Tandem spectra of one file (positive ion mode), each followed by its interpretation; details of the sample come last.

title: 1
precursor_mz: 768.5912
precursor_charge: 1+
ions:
  768.5828: 171  # precursor
  765.0975: 63
  711.5186: 59
  656.9769: 54
  634.9845: 53
  585.4951: 63
  583.5101: 61  # C39H67O3+ (loss of C5H16NO4P)
  579.5410: 61
  546.1451: 56
  522.9002: 60
  498.9168: 48
  462.9915: 51
  368.1845: 61
  328.2496: 50  # C18H34NO4+
  313.1741: 60
  308.9704: 56
  296.2010: 63  # C20H26NO+
  283.0987: 86
  265.2476: 48
  263.1151: 59
  262.1100: 57
  185.0815: 72  # C9H13O4+
  184.0726: 999
  174.0994: 80
  134.0784: 58
  133.0859: 54
  131.9965: 48
  124.9962: 79
-> Lipid: PC O-36:4 (C44H82NO7P, [M+H]+). It comes off at 1.5 min.

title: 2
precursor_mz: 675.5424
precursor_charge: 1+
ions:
  620.3188: 62
  578.1978: 64
  562.5125: 62
  523.2419: 64
  401.7354: 77
  367.8342: 102
  363.3037: 65
  357.1501: 65
  337.1151: 73
  287.3123: 72
  284.2207: 66  # C16H30NO3+
  282.2769: 75
  233.0312: 76
  226.9542: 83
  222.1548: 82
  221.1308: 95  # C10H22O3P+
  218.9149: 77
  216.9264: 65
  203.0922: 66
  185.0729: 61
  184.0736: 999
  176.0592: 101
  162.0558: 100  # C9H8NO2+
  125.0272: 89
  124.9990: 165
  121.1042: 83
  115.8766: 66
  98.9820: 61
-> Level 3: SM 32:1;O2 | C37H75N2O6P | [M+H]+. Sum composition; the individual chains are not resolved. It comes off at 2.9 min.

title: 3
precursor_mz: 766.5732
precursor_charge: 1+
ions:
  766.5654: 126  # precursor
  720.5145: 79
  709.5148: 106  # C41H74O7P+ (loss of C3H7N)
  708.5073: 250  # C41H73O7P+•
  707.4958: 191  # C41H72O7P+ (loss of C3H9N)
  705.4814: 76
  585.5366: 72
  583.5027: 99
  563.5417: 128  # C37H71O3+
  512.7051: 73
  310.8326: 78
  300.8002: 76
  286.1913: 83
  242.8526: 83
  226.9547: 128
  204.1304: 78
  190.0176: 72
  185.0771: 142
  184.0732: 999
  179.1774: 73
  177.1132: 90
  164.0030: 83
  160.0377: 71  # C2H11NO5P+
  146.9815: 188
  135.0032: 79
  123.1229: 77
  109.1004: 101  # C8H13+
  82.9502: 76
-> The ion is C44H81NO7P+. Likely class: Glycerophospholipids. Estimated probability 0.94. It comes off at 3.2 min.

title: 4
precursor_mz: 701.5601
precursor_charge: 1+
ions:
  561.5132: 101
  482.5495: 122
  473.2152: 113
  415.2748: 96  # C21H40N2O4P+
  413.2558: 100
  407.0439: 100
  364.1149: 103
  340.2025: 111  # C18H31NO3P+
  339.2876: 209  # C21H39O3+
  331.3329: 105  # C19H43N2O2+
  324.8123: 117
  322.9020: 105
  313.2730: 126  # C19H37O3+
  312.2851: 115
  312.0392: 109
  294.8617: 94
  284.2809: 113
  254.8207: 122
  254.0438: 103
  206.8917: 98
  197.0024: 105
  190.0183: 94
  185.0740: 132
  184.0725: 999
  125.0005: 103  # C2H6O4P+
  121.1020: 100  # C9H13+
  97.0651: 115  # C6H9O+
  85.0985: 153
-> [M+H]+ of SM 34:2;O2, C39H77N2O6P (rule-based lipid annotation). It comes off at 3.3 min.

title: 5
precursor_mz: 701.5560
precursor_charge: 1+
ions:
  645.4170: 118
  588.5783: 115
  583.4725: 109
  560.5198: 107
  558.8785: 115
  497.3158: 111
  431.0794: 107
  405.2132: 107  # C18H34N2O6P+
  401.7273: 111
  394.8600: 115
  382.7756: 118
  375.9689: 111
  365.2652: 158
  361.1509: 158
  339.2920: 310
  323.3094: 107
  311.2462: 134
  274.1206: 134
  242.8430: 154
  206.8884: 122
  189.1717: 115
  188.0088: 111
  184.0737: 999
  165.1016: 107  # C9H13N2O+
  162.0533: 113
  138.0948: 111
  133.0883: 111
  87.9740: 156
-> [M+H]+ of SM 34:2;O2, C39H77N2O6P (rule-based lipid annotation). Sum composition; the individual chains are not resolved. It comes off at 3.3 min.

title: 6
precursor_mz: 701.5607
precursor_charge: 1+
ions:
  699.5596: 140
  605.4367: 121
  519.2749: 115
  515.4587: 115  # C31H64O3P+ (loss of C8H14N2O3)
  498.7751: 106
  392.2885: 106
  382.8571: 115
  359.0420: 108
  346.7860: 102
  339.2880: 209  # C21H39O3+
  314.2835: 102  # C22H36N+
  310.8534: 163
  272.1460: 104
  251.0615: 104
  249.0623: 113  # C8H14N2O5P+
  243.1682: 123
  233.0239: 102
  216.9195: 140
  184.2148: 121
  184.0720: 999
  184.0233: 119
  166.0965: 134
  162.0911: 104  # C10H12NO+
  133.0860: 121
  125.0004: 136  # C2H6O4P+
  95.0893: 113
  86.0972: 150  # C5H12N+
  49.0774: 123
-> [M+H]+ of SM 34:2;O2, C39H77N2O6P (rule-based lipid annotation). It comes off at 3.4 min.

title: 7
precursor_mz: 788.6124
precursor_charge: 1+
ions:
  788.6105: 117  # precursor
  786.5916: 79
  734.4980: 66
  733.6309: 58
  733.4997: 67
  686.0973: 65
  644.6145: 64
  642.1085: 62
  627.5686: 67  # C42H75O3+ (loss of C2H12NO5P)
  606.5510: 77
  605.5490: 257  # C39H73O4+ (loss of C5H14NO4P)
  591.3452: 65
  437.1848: 58
  366.9199: 73
  341.3030: 61  # C21H41O3+
  339.2851: 72
  334.8960: 69
  267.2664: 117  # C18H35O+
  265.2416: 68
  226.9584: 71
  216.9180: 76
  202.1076: 66  # C9H16NO4+
  193.9813: 58
  185.0776: 62
  184.0740: 999
  124.0900: 86
  86.0935: 65
  56.9381: 76
-> Fragments are those of a phosphatidylcholine. Mass fits PC 36:1, C44H86NO8P, as [M+H]+. It comes off at 3.7 min.

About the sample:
MS platform: maXis
Method: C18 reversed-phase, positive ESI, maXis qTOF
Run type: blank
Dataset: Cross Sectional CF Sputum Samples
Tags: cystic fibrosis, sputum
